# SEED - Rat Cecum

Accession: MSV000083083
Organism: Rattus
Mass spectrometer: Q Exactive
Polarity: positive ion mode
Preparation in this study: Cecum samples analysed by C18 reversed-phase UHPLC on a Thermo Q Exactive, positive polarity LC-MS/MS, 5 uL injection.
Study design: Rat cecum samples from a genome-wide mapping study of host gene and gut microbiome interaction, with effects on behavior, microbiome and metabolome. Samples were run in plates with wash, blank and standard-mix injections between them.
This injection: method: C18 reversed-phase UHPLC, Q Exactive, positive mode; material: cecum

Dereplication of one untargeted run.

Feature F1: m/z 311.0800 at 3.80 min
strong (>30%): 108.0444 [C6H6NO+] 156.0112 [C6H6NO2S+] 156.0767 [C6H10N3O2+] 311.0796 [C12H15N4O4S+ (precursor)]
medium (5-30%): 218.0228 [C6H8N3O4S+] 245.1035 [C12H13N4O2+]
weak (<5%): 109.0475
Interpretation: [M+H]+, C12H14N4O4S, COc1cc(NS(=O)(=O)c2ccc(N)cc2)nc(OC)n1, Sulfadimethoxine [level 2]. Compound class: Benzenoids / Benzene and substituted derivatives.

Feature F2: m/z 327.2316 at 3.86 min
strong (>30%): 253.1950 [C19H25+] 327.2310 [C22H31O2+ (precursor)]
medium (5-30%): 55.0360 57.9000 90.1054 105.0699 [C8H9+] 107.0852 [C8H11+] 119.0861 [C9H11+] 147.1928 148.1482 159.1165 [C12H15+] 161.1327 [C12H17+] 218.2117 251.1792 [C19H23+] 309.2199 [C22H29O+]
Interpretation: Composition C22H31O2+; not identified further. Class: Steroids and steroid derivatives.

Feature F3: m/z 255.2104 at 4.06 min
strong (>30%): 255.2103 [C19H27+ (precursor)]
medium (5-30%): 107.0855 [C8H11+] 133.1012 [C10H13+] 145.1009 [C11H13+] 159.1171 [C12H15+] 173.1320 [C13H17+]
weak (<5%): 67.0545 [C5H7+] 95.0852 [C7H11+] 131.0859 [C10H11+] 147.1168 [C11H15+] 199.1485 [C15H19+] 200.1728 232.9284
Interpretation: Composition C19H27+; not identified further. Class: Steroids and steroid derivatives.

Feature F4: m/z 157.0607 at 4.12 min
strong (>30%): 97.0283 [C5H5O2+] 157.0607 [C6H9N2O3+ (precursor)]
medium (5-30%): 69.0337 [C4H5O+] 86.0601 [C4H8NO+] 114.0549 [C5H8NO2+] 129.0657 [C5H9N2O2+] 132.0654
weak (<5%): 68.9974 [C3HO2+] 98.0317
Interpretation: Composition C6H9N2O3+; not identified further. Class: Diazines. Possibly formed in the source.

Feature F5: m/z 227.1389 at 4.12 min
strong (>30%): 157.0607 [C6H9N2O3+]
medium (5-30%): 86.0601 [C4H8NO+] 97.0284 [C5H5O2+] 114.0549 [C5H8NO2+] 129.0657 [C5H9N2O2+] 227.1384 [C11H19N2O3+ (precursor)]
weak (<5%): 69.0338 [C4H5O+] 71.0858 132.0653 158.0647
Interpretation: Ion C11H19N2O3+, likely [M+H]+ of C11H18N2O3; structure open. Class: Azolidines.
Chance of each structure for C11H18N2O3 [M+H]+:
  0.30 pentobarbital, CCCC(C)C1(CC)C(=O)NC(=O)NC1=O
  0.06 5-ethyl-5-pentan-3-yl-1,3-diazinane-2,4,6-trione, CCC(CC)C1(CC)C(=O)NC(=O)NC1=O
  0.06 Amobarbital, CCC1(CCC(C)C)C(=O)N=C(O)NC1=O
  0.05 5-ethyl-1-pentan-2-yl-1,3-diazinane-2,4,6-trione, CCCC(C)N1C(=O)NC(=O)C(CC)C1=O
  0.53 something else

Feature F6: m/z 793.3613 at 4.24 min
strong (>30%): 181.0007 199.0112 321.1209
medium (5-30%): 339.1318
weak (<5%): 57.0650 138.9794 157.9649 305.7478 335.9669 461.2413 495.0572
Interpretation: Not annotated.

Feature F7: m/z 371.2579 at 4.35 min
strong (>30%): 353.2470 [C24H33O2+] 371.2574 [C24H35O3+ (precursor)]
medium (5-30%): 81.0701 [C6H9+] 95.0857 [C7H11+] 107.0858 [C8H11+] 111.0806 [C7H11O+] 145.1012 [C11H13+] 157.1015 [C12H13+] 159.1170 [C12H15+] 211.1483 [C16H19+] 227.1441 229.1590 [C16H21O+] 261.1848 [C17H25O2+] 335.2352 354.2528
weak (<5%): 93.0702 [C7H9+] 119.0858 [C9H11+] 131.0856 [C10H11+] 147.1171 [C11H15+] 173.1324 [C13H17+] 175.1118 [C12H15O+] 183.1163 [C14H15+] 197.1323 [C15H17+] 213.1642 [C16H21+] 225.1640 [C17H21+] 283.2071 317.2281 325.2525 [C23H33O+]
Interpretation: Ion C24H35O3+, likely [M+H-2H2O]+ of C24H38O5; structure open. Class: Steroids and steroid derivatives.
Chance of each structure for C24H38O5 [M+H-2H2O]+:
  0.12 CC(CCC(=O)O)C1CCC2C3C(=CC(O)C12C)C1(C)CCC(O)CC1CC3O
  0.10 CC(CCC(=O)O)C1CCC2C3C(=O)C(O)C4CC(O)CCC4(C)C3CCC12C
  0.03 CC(CCC(=O)O)C1CCC2C3C(O)C=C4CC(O)CCC4(C)C3C(O)CC12C
  0.75 something else

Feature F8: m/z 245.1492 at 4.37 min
strong (>30%): 61.0400 69.0702 [C5H9+] 111.1167 [C8H15+] 139.1116 [C9H15O+] 157.1221 [C9H17O2+]
medium (5-30%): 88.0757 [C4H10NO+] 106.0868 [C4H12NO2+] 119.9227 151.9168 156.1384 [C9H18NO+] 190.7960 227.1398 [C11H19N2O3+]
Interpretation: Composition C11H21N2O4+; not identified further. Class: Carboxylic acids and derivatives.

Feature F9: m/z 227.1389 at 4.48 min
strong (>30%): 157.0608 [C6H9N2O3+]
medium (5-30%): 86.0600 [C4H8NO+] 97.0284 [C5H5O2+] 114.0549 [C5H8NO2+] 129.0657 [C5H9N2O2+]
weak (<5%): 62.9821 69.0337 158.0647 227.1394 [C11H19N2O3+ (precursor)]
Interpretation: Ion C11H19N2O3+, likely [M+H]+ of C11H18N2O3; structure open. Class: Azolidines.
Chance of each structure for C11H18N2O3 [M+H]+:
  0.30 pentobarbital, CCCC(C)C1(CC)C(=O)NC(=O)NC1=O
  0.06 5-ethyl-5-pentan-3-yl-1,3-diazinane-2,4,6-trione, CCC(CC)C1(CC)C(=O)NC(=O)NC1=O
  0.06 Amobarbital, CCC1(CCC(C)C)C(=O)N=C(O)NC1=O
  0.05 5-ethyl-1-pentan-2-yl-1,3-diazinane-2,4,6-trione, CCCC(C)N1C(=O)NC(=O)C(CC)C1=O
  0.53 something else

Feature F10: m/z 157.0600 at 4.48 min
strong (>30%): 97.0284 [C5H5O2+] 157.0608 [C6H9N2O3+ (precursor)]
medium (5-30%): 69.0338 [C4H5O+] 86.0601 [C4H8NO+] 114.0550 [C5H8NO2+] 115.9642 129.0658 [C5H9N2O2+] 132.0654
weak (<5%): 56.9652 68.9974 [C3HO2+] 69.0701 74.9379 98.0317 133.9743
Interpretation: Composition C6H9N2O3+; not identified further. Class: Diazines. Possibly formed in the source.

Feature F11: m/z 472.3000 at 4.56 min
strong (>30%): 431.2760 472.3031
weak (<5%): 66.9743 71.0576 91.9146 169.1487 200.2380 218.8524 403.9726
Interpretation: No confident match or formula.

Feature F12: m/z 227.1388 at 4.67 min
strong (>30%): 157.0606 [C6H9N2O3+]
medium (5-30%): 86.0600 [C4H8NO+] 97.0284 [C5H5O2+] 114.0550 [C5H8NO2+] 129.0656 [C5H9N2O2+]
weak (<5%): 69.0340 132.0659 227.1383 [C11H19N2O3+ (precursor)]
Interpretation: Ion C11H19N2O3+, likely [M+H]+ of C11H18N2O3; structure open. Class: Azolidines.
Chance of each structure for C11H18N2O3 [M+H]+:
  0.30 pentobarbital, CCCC(C)C1(CC)C(=O)NC(=O)NC1=O
  0.06 5-ethyl-5-pentan-3-yl-1,3-diazinane-2,4,6-trione, CCC(CC)C1(CC)C(=O)NC(=O)NC1=O
  0.06 Amobarbital, CCC1(CCC(C)C)C(=O)N=C(O)NC1=O
  0.05 5-ethyl-1-pentan-2-yl-1,3-diazinane-2,4,6-trione, CCCC(C)N1C(=O)NC(=O)C(CC)C1=O
  0.53 something else

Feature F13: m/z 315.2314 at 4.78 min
strong (>30%): 297.2207 [C21H29O+] 315.2314 [C21H31O2+ (precursor)]
medium (5-30%): 81.0702 [C6H9+] 85.0649 [C5H9O+] 93.0698 [C7H9+] 95.0855 [C7H11+] 105.0698 [C8H9+] 107.0856 [C8H11+] 109.1010 [C8H13+] 119.0856 [C9H11+] 121.1011 [C9H13+] 123.0808 [C8H11O+] 131.0852 [C10H11+] 133.1007 [C10H13+] 135.1165 [C10H15+] 145.1009 [C11H13+] 147.1165 [C11H15+] 159.1170 [C12H15+] 161.1319 [C12H17+] 171.1165 [C13H15+] 173.1323 [C13H17+] 185.1328 [C14H17+] 187.1477 [C14H19+] 253.1945 [C19H25+] 255.2104 [C19H27+] 273.2217 [C19H29O+] 279.2096 [C21H27+]
weak (<5%): 149.1321 [C11H17+]
Interpretation: Composition C21H31O2+; not identified further. Class: Steroids and steroid derivatives.
Chance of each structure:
  0.37 5beta-pregn-11-ene-3,20-dione, CC(=O)C1CCC2C3CCC4CC(=O)CCC4(C)C3C=CC12C as [M+H]+
  0.04 5beta-dihydrodeoxycorticosterone, CC12CCC(=O)CC1CCC1C2CCC2(C)C(C(=O)CO)CCC12 as [M+H-H2O]+
  0.59 something else

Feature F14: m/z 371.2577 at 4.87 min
strong (>30%): 371.2581 [C24H35O3+ (precursor)]
medium (5-30%): 81.0699 [C6H9+] 95.0856 [C7H11+] 119.0855 [C9H11+] 131.0859 [C10H11+] 133.1013 [C10H13+] 135.1170 [C10H15+] 145.1012 [C11H13+] 157.1007 [C12H13+] 159.1166 [C12H15+] 175.1116 [C12H15O+] 177.1272 [C12H17O+] 195.1377 [C12H19O2+] 335.2380 [C24H31O+] 353.2463 [C24H33O2+]
weak (<5%): 67.0546 [C5H7+] 87.0953 93.0701 [C7H9+] 121.0648 [C8H9O+] 147.1167 [C11H15+] 149.1323 [C11H17+] 161.0958 [C11H13O+] 171.1165 [C13H15+] 173.1324 [C13H17+] 183.1164 [C14H15+] 213.1643 [C16H21+] 252.1839 330.1734
Interpretation: Composition C24H35O3+; not identified further. Class: Steroids and steroid derivatives.
Chance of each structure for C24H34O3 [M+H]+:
  0.05 CC(CCC(=O)O)C1CCC2C3C(=O)C=C4C=CCCC4(C)C3CCC12C (in silico)
  0.05 3-Oxo-5beta-chola-7,9(11)-dien-24-oic Acid, CC(CCC(=O)O)C1CCC2C3=CCC4CC(=O)CCC4(C)C3=CCC21C
  0.90 something else

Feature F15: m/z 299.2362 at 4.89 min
strong (>30%): 281.2266 [C21H29+] 299.2362 [C21H31O+ (precursor)]
medium (5-30%): 93.0699 [C7H9+] 95.0855 [C7H11+] 107.0855 [C8H11+] 109.1011 [C8H13+] 119.0855 [C9H11+] 121.1009 [C9H13+] 133.1010 [C10H13+] 147.1165 [C11H15+] 159.1167 [C12H15+] 161.1327 [C12H17+] 173.1324 [C13H17+] 185.1326 [C14H17+] 187.1485 [C14H19+] 199.1483 [C15H19+] 211.1477 [C16H19+] 229.1571 255.2108 [C19H27+] 257.2260 [C19H29+]
weak (<5%): 81.0702 [C6H9+] 85.0651 [C5H9O+] 105.0702 [C8H9+] 110.1226 131.0852 [C10H11+] 145.1001 [C11H13+] 149.1328 [C11H17+] 225.1633 [C17H21+]
Interpretation: Composition C21H31O+; not identified further. Class: Steroids and steroid derivatives.

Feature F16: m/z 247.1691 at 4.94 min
strong (>30%): 119.0853 [C9H11+] 187.1479 [C14H19+] 211.1479 [C16H19+] 247.1678 [C16H23O2+ (precursor)]
medium (5-30%): 55.0549 [C4H7+] 61.0057 81.0699 [C6H9+] 90.9231 95.0856 [C7H11+] 100.8499 101.0596 [C5H9O2+] 103.8668 105.0694 [C8H9+] 107.0856 [C8H11+] 133.1015 [C10H13+] 145.1012 [C11H13+] 147.1169 [C11H15+] 159.1167 [C12H15+] 173.0954 [C12H13O+] 173.1321 [C13H17+] 185.1329 [C14H17+] 201.1633 [C15H21+] 212.1517 216.1541 229.1574 234.7535
Interpretation: Composition C16H23O2+; not identified further.

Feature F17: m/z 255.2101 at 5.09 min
strong (>30%): 255.2103 [C19H27+ (precursor)]
medium (5-30%): 109.1008 [C8H13+] 145.1011 [C11H13+] 147.1166 [C11H15+] 159.1168 [C12H15+] 173.1322 [C13H17+] 185.1321 [C14H17+] 199.1482 [C15H19+]
weak (<5%): 55.0748 67.0544 [C5H7+] 81.0699 [C6H9+] 95.0853 [C7H11+] 107.0857 [C8H11+] 119.0853 [C9H11+] 121.1011 [C9H13+] 131.0854 [C10H11+] 133.1004 [C10H13+] 161.1326 [C12H17+] 171.1170 [C13H15+]
Interpretation: Composition C19H27+; not identified further. Class: Steroids and steroid derivatives.

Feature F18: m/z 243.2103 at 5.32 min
strong (>30%): 243.2102 [C18H27+ (precursor)]
medium (5-30%): 81.0699 [C6H9+] 93.0697 [C7H9+] 95.0854 [C7H11+] 109.1010 [C8H13+] 119.0854 [C9H11+] 121.1009 [C9H13+] 131.0851 [C10H11+] 133.1009 [C10H13+] 135.1168 [C10H15+] 145.1012 [C11H13+] 147.1168 [C11H15+] 159.1167 [C12H15+] 161.1323 [C12H17+] 173.1321 [C13H17+] 187.1476 [C14H19+] 201.1634 [C15H21+]
weak (<5%): 67.0545 [C5H7+] 69.0703 [C5H9+] 91.0541 [C7H7+] 105.0697 [C8H9+] 107.0853 [C8H11+] 117.0697 [C9H9+] 123.1171 [C9H15+] 149.1322 [C11H17+]
Interpretation: Composition C18H27+; not identified further.

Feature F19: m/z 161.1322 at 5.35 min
strong (>30%): 105.0698 [C8H9+] 119.0855 [C9H11+] 161.1324 [C12H17+ (precursor)]
medium (5-30%): 81.0698 [C6H9+] 91.0541 [C7H7+] 93.0699 [C7H9+] 119.9575 133.1011 [C10H13+]
weak (<5%): 67.0546 [C5H7+] 69.0699 [C5H9+] 78.9304 89.0575 95.0854 [C7H11+] 111.9683 151.0377
Interpretation: Composition C12H17+; not identified further.

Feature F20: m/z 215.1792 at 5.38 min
strong (>30%): 215.1795 [C16H23+ (precursor)]
medium (5-30%): 84.9599 95.0856 [C7H11+] 105.0700 [C8H9+] 105.9939 107.0856 [C8H11+] 119.0857 [C9H11+] 133.1011 [C10H13+] 133.9267 145.1017 [C11H13+] 151.9380 159.1167 [C12H15+] 173.1319 [C13H17+]
weak (<5%): 60.9380 74.0966 81.0696 [C6H9+]
Interpretation: Composition C16H23+; not identified further.

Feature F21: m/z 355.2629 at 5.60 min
strong (>30%): 355.2628 [C24H35O2+ (precursor)]
medium (5-30%): 105.0698 [C8H9+] 107.0856 [C8H11+] 133.1011 [C10H13+] 145.1009 [C11H13+] 147.1170 [C11H15+] 159.1166 [C12H15+] 161.1325 [C12H17+] 199.1480 [C15H19+] 213.1636 [C16H21+] 241.1945 [C18H25+] 337.2524 [C24H33O+]
weak (<5%): 79.0544 [C6H7+] 81.0700 [C6H9+] 93.0700 [C7H9+] 95.0855 [C7H11+] 109.1009 [C8H13+] 119.0856 [C9H11+] 121.1008 [C9H13+] 123.0804 [C8H11O+] 131.0854 [C10H11+] 157.1008 [C12H13+] 185.1324 [C14H17+] 187.1468 209.1335 215.1792 [C16H23+] 227.1795 [C17H23+] 319.2418 [C24H31+]
Interpretation: Composition C24H35O2+; not identified further. Class: Steroids and steroid derivatives.

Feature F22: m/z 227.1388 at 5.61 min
strong (>30%): 157.0607 [C6H9N2O3+]
medium (5-30%): 81.1037 97.0283 [C5H5O2+] 114.0548 [C5H8NO2+] 158.0638
Interpretation: Ion C11H19N2O3+, likely [M+H]+ of C11H18N2O3; structure open.
Chance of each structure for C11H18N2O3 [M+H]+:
  0.26 pentobarbital, CCCC(C)C1(CC)C(=O)NC(=O)NC1=O
  0.16 5-ethyl-5-pentan-3-yl-1,3-diazinane-2,4,6-trione, CCC(CC)C1(CC)C(=O)NC(=O)NC1=O
  0.06 5-ethyl-1-pentan-2-yl-1,3-diazinane-2,4,6-trione, CCCC(C)N1C(=O)NC(=O)C(CC)C1=O
  0.04 Amobarbital, CCC1(CCC(C)C)C(=O)N=C(O)NC1=O
  0.03 CCC1C(=O)NC(=O)N(C(CC)CC)C1=O (in silico)
  0.45 something else
